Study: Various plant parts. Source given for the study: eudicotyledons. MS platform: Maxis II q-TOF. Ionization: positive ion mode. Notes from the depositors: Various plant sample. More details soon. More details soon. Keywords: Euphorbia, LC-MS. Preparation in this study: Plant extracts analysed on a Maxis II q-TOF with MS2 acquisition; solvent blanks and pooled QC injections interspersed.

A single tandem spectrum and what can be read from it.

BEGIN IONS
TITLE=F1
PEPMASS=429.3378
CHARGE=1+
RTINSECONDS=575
149.1331 8
187.1465 6
193.1584 7 C13H21O+
201.1623 8
205.1591 11 C14H21O+
219.1743 9 C15H23O+
351.3047 6 C26H39+ (C2H6O3 lost)
369.3139 18 C26H41O+ (C2H4O2 lost)
393.3159 17 C28H41O+ (2 H2O lost)
395.2960 13 C27H39O2+ (CH6O lost)
411.3252 100 C28H43O2+ (H2O lost)
412.3260 22
413.3034 11 C27H41O3+ (CH4 lost)
429.3348 79 precursor
END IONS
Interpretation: Ion formula C28H45O3+; adduct and structure open. (p = 0.98)
